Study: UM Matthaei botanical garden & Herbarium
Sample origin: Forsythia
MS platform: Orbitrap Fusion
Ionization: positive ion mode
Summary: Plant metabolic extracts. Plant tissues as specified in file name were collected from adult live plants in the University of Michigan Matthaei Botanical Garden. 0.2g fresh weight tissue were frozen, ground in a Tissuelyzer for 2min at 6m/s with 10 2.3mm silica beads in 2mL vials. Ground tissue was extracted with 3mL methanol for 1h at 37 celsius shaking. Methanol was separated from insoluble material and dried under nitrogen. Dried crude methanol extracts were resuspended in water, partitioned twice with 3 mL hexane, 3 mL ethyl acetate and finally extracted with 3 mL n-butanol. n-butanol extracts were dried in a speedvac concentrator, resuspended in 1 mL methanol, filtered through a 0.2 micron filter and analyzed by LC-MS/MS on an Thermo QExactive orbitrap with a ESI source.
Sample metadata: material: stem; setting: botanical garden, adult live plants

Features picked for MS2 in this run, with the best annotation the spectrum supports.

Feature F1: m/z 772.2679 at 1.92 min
71.0499 <6> = C4H7O+
85.0291 <12> = C4H5O2+
97.0288 <4> = C5H5O2+
115.0394 <3>
129.0549 <6> = C6H9O3+
136.0620 <3>
152.0707 <3>
153.0548 <10> = C8H9O3+
163.0391 <100> = C9H7O3+
170.0812 <16> = C8H12NO3+
181.0494 <4>
212.0917 <4>
268.1053 <3>
296.1128 <3>
302.1228 <4>
316.1401 <4> = C14H22NO7+
325.0918 <35> = C15H17O8+
494.1677 <2>
-> Composition C34H46NO19+; not identified further. Estimated probability 0.98.

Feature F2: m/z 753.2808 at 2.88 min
79.0017 <2>
106.8556 <2>
112.0828 <2>
127.0755 <4>
145.0490 <4>
149.0598 <3>
153.0915 <6> = C9H13O2+
161.0598 <3>
179.0705 <27> = C10H11O3+
197.0809 <100> = C10H13O4+
215.0916 <74> = C10H15O5+
240.0841 <3>
376.3279 <2>
399.1272 <4>
611.0893 <3>
-> Composition C32H49O20+; not identified further. Estimated probability 0.96.
Chance of each structure for C16H24O10 [2M+H]+: loganic acid, CC1C(O)CC2C(C(=O)O)=COC(OC3OC(CO)C(O)C(O)C3O)C21: 0.30; Adoxosidic acid, O=C(O)C1=COC(OC2OC(CO)C(O)C(O)C2O)C2C(CO)CCC12: 0.15; not listed: 0.55

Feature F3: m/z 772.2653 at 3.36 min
69.0342 <3>
71.0498 <8> = C4H7O+
85.0291 <11> = C4H5O2+
97.0287 <4>
115.0392 <6> = C5H7O3+
129.0546 <6> = C6H9O3+
133.0497 <4>
152.0708 <4>
153.0546 <10> = C8H9O3+
163.0390 <100> = C9H7O3+
170.0811 <17> = C8H12NO3+
181.0495 <4>
194.0822 <3>
298.1278 <3>
302.1227 <5> = C13H20NO7+
316.1382 <4>
325.0916 <34> = C15H17O8+
626.2067 <3>
-> Ion C34H46NO19+, likely [M+H]+ of C34H45NO19; structure open. Estimated probability 0.95.

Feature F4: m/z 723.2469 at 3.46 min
120.1280 <4>
131.0495 <12> = C9H7O+
163.0757 <4> = C10H11O2+
185.0577 <5> = C10H10NaO2+
198.1439 <4>
303.3783 <4>
356.7508 <4>
365.1208 <7> = C16H22NaO8+
373.1838 <7> = C16H30NaO8+
381.1161 <14> = C16H22NaO9+
543.1857 <14> = C26H32NaO11+
545.1984 <19> = C26H34NaO11+
561.1930 <13> = C26H34NaO12+
723.2474 <100> = C32H44NaO17+ (precursor)
-> Ion C32H44NaO17+, likely [M+Na]+ of C32H44O17; structure open. Estimated probability 0.90.

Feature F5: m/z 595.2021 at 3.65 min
107.0494 <6> = C7H7O+
167.0703 <57> = C9H11O3+
181.0495 <80> = C9H9O4+
183.0653 <5> = C9H11O4+
221.0812 <28> = C12H13O4+
233.0811 <21> = C13H13O4+
249.0756 <24> = C13H13O5+
261.0755 <9> = C14H13O5+
279.0871 <6> = C14H15O6+
334.7249 <7>
334.7605 <6>
397.1312 <4>
403.0854 <5> = C16H19O12+
403.1388 <100> = C21H23O8+
415.1398 <49> = C22H23O8+
433.1494 <14> = C22H25O9+
565.1892 <8> = C27H33O13+
595.2092 <8> = C28H35O14+ (precursor)
-> Composition C28H35O14+; not identified further. Estimated probability 1.00.

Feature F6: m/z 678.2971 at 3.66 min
57.0343 <2>
71.0499 <14> = C4H7O+
83.0497 <3>
85.0290 <31> = C4H5O2+
87.0446 <2>
111.0441 <5> = C6H7O2+
121.0650 <100> = C8H9O+
129.0547 <34> = C6H9O3+
140.0681 <8>
147.0651 <9> = C6H11O4+
166.1229 <3>
173.0812 <4>
189.0756 <6> = C8H13O5+
354.1918 <3>
370.1866 <2>
532.2392 <21> = C24H38NO12+
678.2969 <21> = C30H48NO16+ (precursor)
-> The ion is best explained as C30H48NO16+.

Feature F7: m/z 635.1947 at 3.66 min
64.8851 <2>
65.9487 <2>
74.9455 <2>
176.1735 <2>
413.1214 <3>
425.1198 <6> = C21H22NaO8+
443.1325 <23>
455.1288 <4>
466.5045 <3>
473.1421 <97> = C22H26NaO10+
605.1855 <18> = C27H34NaO14+
635.1940 <100> = C28H36NaO15+ (precursor)
-> Ion C28H36NaO15+, likely [M+Na]+ of C28H36O15; structure open. Estimated probability 0.94.

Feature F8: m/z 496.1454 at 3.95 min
81.0342 <3>
85.0291 <4> = C4H5O2+
106.0291 <16> = C6H4NO+
109.0288 <11> = C6H5O2+
124.0395 <50> = C6H6NO2+
127.0392 <7> = C6H7O3+
147.0441 <4> = C9H7O2+
149.0597 <10> = C9H9O2+
165.0547 <5> = C9H9O3+
193.0497 <14> = C10H9O4+
211.0604 <8> = C10H11O5+
250.0712 <43> = C12H12NO5+
250.0963 <3>
268.0815 <100> = C12H14NO6+
286.0921 <27> = C12H16NO7+
334.7400 <3>
478.1358 <12> = C22H24NO11+
496.1430 <4> = C22H26NO12+ (precursor)
-> Composition C22H26NO12+; not identified further. Class: Prenol lipids. Estimated probability 1.00.

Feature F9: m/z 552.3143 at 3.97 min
86.0970 <53> = C5H12N+
110.0717 <16> = C5H8N3+
143.1180 <6> = C7H15N2O+
156.0768 <100> = C6H10N3O2+
251.1498 <6>
256.1655 <31> = C12H22N3O3+
269.1609 <43>
284.1604 <46> = C13H22N3O4+
397.2453 <5> = C19H33N4O5+
439.2662 <3>
534.3049 <2>
552.3136 <44> = C25H42N7O7+ (precursor)
-> Ion C25H42N7O7+, likely [M+H]+ of C25H41N7O7; structure open. Class: Polypeptides. Estimated probability 0.99.

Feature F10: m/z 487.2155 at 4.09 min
85.0288 <1>
137.0594 <4> = C8H9O2+
161.0593 <2> = C10H9O2+
163.0391 <18> = C9H7O3+
175.0390 <1>
251.1093 <1>
325.1065 <2>
333.0792 <41> = C11H18NaO10+
335.0948 <17> = C11H20NaO10+
487.2147 <100> = C21H36NaO11+ (precursor)
-> Ion C21H36NaO11+, likely [M+Na]+ of C21H36O11; structure open. Estimated probability 0.98.

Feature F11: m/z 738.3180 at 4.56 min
81.0705 <16> = C6H9+
95.0860 <6> = C7H11+
109.0288 <6> = C6H5O2+
123.1170 <59> = C9H15+
127.0392 <18> = C6H7O3+
151.1119 <20> = C10H15O+
169.1224 <96> = C10H17O2+
187.1329 <59> = C10H19O3+
211.0605 <7> = C10H11O5+
229.0712 <5> = C10H13O6+
229.1434 <8> = C12H21O4+
277.1433 <8> = C16H21O4+
295.1541 <40> = C16H23O5+
313.1644 <19> = C16H25O6+
331.1751 <100> = C16H27O7+
361.1647 <24> = C20H25O6+
505.2045 <5>
523.2172 <11>
-> Ion C32H52NO18+, likely [M+NH4]+ of C32H48O18; structure open. Estimated probability 0.99.

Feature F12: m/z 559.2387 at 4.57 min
81.0705 <33> = C6H9+
85.0288 <6> = C4H5O2+
95.0859 <10> = C7H11+
97.1016 <6> = C7H13+
109.0289 <9> = C6H5O2+
123.1171 <100> = C9H15+
127.0391 <20> = C6H7O3+
141.1273 <6> = C9H17O+
151.1118 <33> = C10H15O+
169.1223 <98> = C10H17O2+
187.1329 <66> = C10H19O3+
193.0499 <5> = C10H9O4+
211.0598 <12> = C10H11O5+
229.0711 <9> = C10H13O6+
295.1543 <19> = C16H23O5+
313.1646 <14> = C16H25O6+
331.1750 <49> = C16H27O7+
361.1644 <33> = C20H25O6+
-> Ion C26H39O13+, likely [M+H]+ of C26H38O13; structure open. Estimated probability 0.97.

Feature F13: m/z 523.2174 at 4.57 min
81.0705 <12> = C6H9+
109.0288 <7> = C6H5O2+
123.1170 <42> = C9H15+
127.0390 <6> = C6H7O3+
147.0440 <8> = C9H7O2+
151.1117 <10> = C10H15O+
169.1225 <7> = C10H17O2+
187.1327 <6> = C10H19O3+
191.0337 <9> = C10H7O4+
193.0496 <34> = C10H9O4+
209.0439 <14> = C10H9O5+
211.0601 <6> = C10H11O5+
315.1587 <16> = C19H23O4+
331.1533 <9> = C19H23O5+
359.1496 <10> = C20H23O6+
361.1643 <100> = C20H25O6+
505.2053 <14> = C26H33O10+
523.2157 <69> = C26H35O11+ (precursor)
-> Composition C26H35O11+; not identified further. Estimated probability 1.00.

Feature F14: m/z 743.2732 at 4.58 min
115.0375 <3> = C3H8NaO3+
287.0538 <5>
288.0594 <3> = C13H13NaO6+•
289.0598 <3>
397.2916 <3> = C21H42NaO5+
403.4450 <3>
435.0716 <7>
515.2106 <23>
533.2197 <20> = C22H38NaO13+
545.1548 <3>
581.2242 <4> = C28H37O13+
743.2719 <100> = C32H48NaO18+ (precursor)
-> Ion C32H48NaO18+, likely [M+Na]+ of C32H48O18; structure open. Estimated probability 0.97.

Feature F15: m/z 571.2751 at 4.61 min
125.0598 <45> = C7H9O2+
137.0598 <19> = C8H9O2+
143.0704 <41> = C7H11O3+
173.0966 <25> = C12H13O+
187.1117 <57> = C13H15O+
191.1065 <29> = C12H15O2+
205.1225 <54> = C13H17O2+
209.1171 <58> = C12H17O3+
215.1069 <62> = C14H15O2+
233.1171 <56> = C14H17O3+
251.1277 <100> = C14H19O4+
257.1171 <21> = C16H17O3+
269.1385 <27> = C14H21O5+
362.1679 <16>
377.1594 <37> = C20H25O7+
395.1703 <29> = C20H27O8+
413.1811 <32> = C20H29O9+
571.2725 <80> = C28H43O12+ (precursor)
-> Composition C28H43O12+; not identified further. Estimated probability 0.97.

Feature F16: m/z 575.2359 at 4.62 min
85.0289 <33> = C4H5O2+
97.0652 <23> = C6H9O+
125.0598 <87> = C7H9O2+
143.0703 <82> = C7H11O3+
145.1010 <26> = C11H13+
163.1118 <21> = C11H15O+
173.0956 <43> = C12H13O+
187.1118 <59> = C13H15O+
191.1071 <45> = C12H15O2+
205.1223 <84> = C13H17O2+
209.1173 <62> = C12H17O3+
215.1068 <93> = C14H15O2+
233.1172 <100> = C14H17O3+
251.1273 <91> = C14H19O4+
257.1180 <22> = C16H17O3+
377.1588 <26> = C20H25O7+
395.1727 <25>
413.1808 <41> = C20H29O9+
-> Composition C26H39O14+; not identified further. Estimated probability 0.97.

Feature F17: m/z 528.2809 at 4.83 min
75.0448 <5> = C3H7O2+
93.0704 <36> = C7H9+
107.0860 <15> = C8H11+
109.0288 <5> = C6H5O2+
119.0855 <6> = C9H11+
121.1014 <100> = C9H13+
127.0388 <7> = C6H7O3+
131.0857 <5> = C10H11+
137.0599 <10> = C8H9O2+
139.1121 <5> = C9H15O+
145.0498 <4>
149.0598 <4> = C9H9O2+
149.0963 <58> = C10H13O+
167.1066 <25> = C10H15O2+
285.1487 <6> = C18H21O3+
293.1393 <11> = C16H21O5+
303.1590 <5> = C18H23O4+
311.1485 <22> = C16H23O6+
-> Ion C26H42NO10+, likely [M+NH4]+ of C26H38O10; structure open. Estimated probability 1.00.

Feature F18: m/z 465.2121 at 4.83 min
93.0703 <16> = C7H9+
121.1013 <43> = C9H13+
137.0598 <24> = C8H9O2+
149.0598 <100> = C9H9O2+
149.0961 <32> = C10H13O+
161.0597 <17> = C10H9O2+
165.0546 <15> = C9H9O3+
167.0703 <68> = C9H11O3+
167.1066 <20> = C10H15O2+
189.0910 <52> = C12H13O2+
205.0859 <12> = C12H13O3+
207.1015 <40> = C12H15O3+
229.1221 <19> = C15H17O2+
257.1534 <53> = C17H21O2+
275.1636 <12> = C17H23O3+
285.1483 <88> = C18H21O3+
303.1590 <96> = C18H23O4+
447.2013 <20> = C24H31O8+
-> Composition C24H33O9+; not identified further. Estimated probability 0.99.

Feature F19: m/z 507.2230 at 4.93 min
93.0704 <44> = C7H9+
121.1014 <100> = C9H13+
137.0598 <54> = C8H9O2+
149.0598 <19> = C9H9O2+
149.0962 <55> = C10H13O+
151.0755 <22> = C9H11O2+
161.0597 <25> = C10H9O2+
163.0754 <19> = C10H11O2+
167.1064 <18> = C10H15O2+
175.0755 <20> = C11H11O2+
179.0703 <87> = C10H11O3+
195.0652 <20> = C10H11O4+
197.0809 <50> = C10H13O4+
281.1537 <20> = C19H21O2+
285.1119 <40> = C17H17O4+
299.1643 <22> = C19H23O3+
489.2059 <19>
507.2211 <93> = C26H35O10+ (precursor)
-> Composition C26H35O10+; not identified further. Estimated probability 1.00.

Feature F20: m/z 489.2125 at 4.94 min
93.0703 <32> = C7H9+
119.0858 <18> = C9H11+
121.1014 <56> = C9H13+
127.0392 <14> = C6H7O3+
149.0961 <21> = C10H13O+
161.0595 <13> = C10H9O2+
163.0391 <11> = C9H7O3+
177.0547 <12> = C10H9O3+
179.0703 <100> = C10H11O3+
195.0651 <14> = C10H11O4+
253.1587 <11> = C18H21O+
263.1434 <14> = C19H19O+
281.1535 <26> = C19H21O2+
299.1641 <31> = C19H23O3+
309.1477 <14> = C20H21O3+
327.1591 <22> = C20H23O4+
471.2035 <18> = C26H31O8+
489.2128 <62> = C26H33O9+ (precursor)
-> Composition C26H33O9+; not identified further. Estimated probability 1.00.

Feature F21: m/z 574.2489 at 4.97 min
69.0343 <5> = C4H5O+
79.0550 <5> = C6H7+
93.0703 <32> = C7H9+
97.0289 <5> = C5H5O2+
107.0859 <15> = C8H11+
109.0286 <5> = C6H5O2+
119.0858 <10> = C9H11+
121.1014 <100> = C9H13+
127.0391 <7> = C6H7O3+
131.0857 <4> = C10H11+
139.1119 <6> = C9H15O+
145.0494 <4> = C6H9O4+
149.0962 <67> = C10H13O+
167.1067 <40> = C10H15O2+
211.0601 <5> = C10H11O5+
293.1382 <25> = C16H21O5+
311.1488 <39> = C16H23O6+
412.1453 <6>
-> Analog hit: cypellocarpin A | CC(C)(O)C1CC=C(C(=O)OCC2OC(Oc3cc(C(=O)O)cc(O)c3O)C(O)C(O)C2O)CC1 | [M+NH4]+ | delta +58.0419 | +C3H6O. That gives C26H36O13 ([M+NH4]+). The link is tentative.

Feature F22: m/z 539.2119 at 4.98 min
69.0342 <6> = C4H5O+
79.0548 <4> = C6H7+
85.0291 <5> = C4H5O2+
93.0704 <30> = C7H9+
107.0858 <10> = C8H11+
109.0286 <5> = C6H5O2+
119.0858 <22> = C9H11+
121.1014 <100> = C9H13+
127.0392 <7> = C6H7O3+
137.0597 <9> = C8H9O2+
149.0962 <71> = C10H13O+
167.1067 <33> = C10H15O2+
193.0495 <5> = C10H9O4+
211.0601 <13> = C10H11O5+
293.1382 <19> = C16H21O5+
311.1490 <14> = C16H23O6+
342.1418 <13>
360.1524 <7>
-> Composition C26H35O12+; not identified further. Estimated probability 1.00.

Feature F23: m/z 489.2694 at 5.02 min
67.0550 <4> = C5H7+
81.0705 <23> = C6H9+
85.0291 <5> = C4H5O2+
93.0703 <4>
95.0860 <9> = C7H11+
97.1017 <5> = C7H13+
109.0286 <8> = C6H5O2+
123.1170 <86> = C9H15+
127.0391 <17> = C6H7O3+
141.0911 <3>
141.1275 <7> = C9H17O+
151.0755 <6> = C9H11O2+
151.1118 <25> = C10H15O+
169.1223 <100> = C10H17O2+
187.1329 <57> = C10H19O3+
295.1542 <19> = C16H23O5+
313.1654 <12> = C16H25O6+
331.1750 <55> = C16H27O7+
-> Composition C24H41O10+; not identified further. Estimated probability 0.97.

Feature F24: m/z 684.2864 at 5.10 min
69.0342 <4>
85.0290 <5> = C4H5O2+
87.0446 <5> = C4H7O2+
97.0288 <8> = C5H5O2+
115.0393 <14> = C5H7O3+
133.0496 <11> = C5H9O4+
137.0598 <61> = C8H9O2+
149.0597 <5> = C9H9O2+
150.0763 <4>
151.0754 <10> = C9H11O2+
177.0911 <11> = C11H13O2+
237.1122 <17> = C13H17O4+
295.1327 <7> = C19H19O3+
305.1172 <27> = C20H17O3+
323.1277 <20> = C20H19O4+
337.1432 <18> = C21H21O4+
355.1540 <76> = C21H23O5+
373.1646 <100> = C21H25O6+
-> Ion C32H46NO15+, likely [M+NH4]+ of C32H42O15; structure open. Estimated probability 1.00.
Chance of each structure for C32H42O15 [M+NH4]+: COc1ccc(CC2COC(=O)C2Cc2ccc(OC3OC(COC4OCC(O)(CO)C4O)C(O)C(O)C3O)c(OC)c2)cc1OC: 0.12; not listed: 0.88

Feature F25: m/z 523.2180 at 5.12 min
81.0705 <15> = C6H9+
95.0860 <5> = C7H11+
109.0288 <7> = C6H5O2+
123.1170 <39> = C9H15+
127.0392 <9> = C6H7O3+
147.0439 <8> = C9H7O2+
151.1118 <9> = C10H15O+
169.1223 <9> = C10H17O2+
191.0339 <10> = C10H7O4+
193.0496 <37> = C10H9O4+
209.0444 <15> = C10H9O5+
211.0601 <6> = C10H11O5+
315.1589 <16> = C19H23O4+
331.1541 <8> = C19H23O5+
359.1490 <9> = C20H23O6+
361.1644 <100> = C20H25O6+
505.2073 <12> = C26H33O10+
523.2181 <23> = C26H35O11+ (precursor)
-> Composition C26H35O11+; not identified further. Estimated probability 1.00.

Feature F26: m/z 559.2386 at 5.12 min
67.0550 <6> = C5H7+
81.0705 <30> = C6H9+
95.0859 <9> = C7H11+
109.0287 <10> = C6H5O2+
123.1171 <95> = C9H15+
127.0392 <18> = C6H7O3+
141.1274 <8> = C9H17O+
151.1119 <30> = C10H15O+
169.1224 <100> = C10H17O2+
183.0655 <5> = C9H11O4+
187.1329 <43> = C10H19O3+
211.0604 <16> = C10H11O5+
229.0705 <8> = C10H13O6+
293.1203 <5>
295.1543 <15> = C16H23O5+
313.1640 <13> = C16H25O6+
331.1754 <41> = C16H27O7+
361.1645 <30> = C20H25O6+
-> Ion C26H39O13+, likely [M+H]+ of C26H38O13; structure open. Estimated probability 0.97.

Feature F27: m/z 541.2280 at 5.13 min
81.0705 <9> = C6H9+
109.0285 <5> = C6H5O2+
123.1171 <25> = C9H15+
127.0391 <4> = C6H7O3+
147.0442 <7> = C9H7O2+
151.1117 <6> = C10H15O+
169.1224 <9> = C10H17O2+
187.1328 <4>
191.0338 <4>
193.0496 <20> = C10H9O4+
209.0448 <6> = C10H9O5+
211.0601 <9> = C10H11O5+
313.1653 <4> = C16H25O6+
315.1594 <10> = C19H23O4+
361.1644 <100> = C20H25O6+
487.1967 <4> = C26H31O9+
505.2066 <9> = C26H33O10+
523.2173 <13> = C26H35O11+
-> Composition C26H37O12+; not identified further. Estimated probability 1.00.

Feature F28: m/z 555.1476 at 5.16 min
137.0595 <3> = C8H9O2+
161.0596 <4> = C10H9O2+
162.0677 <7> = C10H10O2+•
179.0311 <5> = C7H8NaO4+
179.0704 <4> = C10H11O3+
197.0417 <15> = C7H10NaO5+
215.0525 <42> = C7H12NaO6+
323.0909 <9>
327.1484 <2>
341.1020 <7> = C19H17O6+
357.2413 <3>
381.0955 <6>
395.2477 <2>
400.0685 <2>
509.1407 <3> = C25H26NaO10+
537.1360 <8> = C26H26NaO11+
555.1477 <100> = C26H28NaO12+ (precursor)
-> Ion C26H28NaO12+, likely [M+Na]+ of C26H28O12; structure open. Estimated probability 0.97.

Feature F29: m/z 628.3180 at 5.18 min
69.0343 <11> = C4H5O+
81.0705 <36> = C6H9+
85.0290 <17> = C4H5O2+
87.0446 <18> = C4H7O2+
95.0859 <4>
97.0289 <29> = C5H5O2+
115.0393 <90> = C5H7O3+
127.0392 <7> = C6H7O3+
133.0497 <100> = C5H9O4+
137.1326 <21> = C10H17+
145.0496 <20> = C6H9O4+
163.0604 <7> = C6H11O5+
169.0496 <2>
223.0595 <3>
241.0704 <3>
259.0818 <11> = C11H15O7+
277.0923 <5> = C11H17O8+
295.1021 <12> = C11H19O9+
-> Ion C27H50NO15+, likely [M+NH4]+ of C27H46O15; structure open. Estimated probability 0.99.
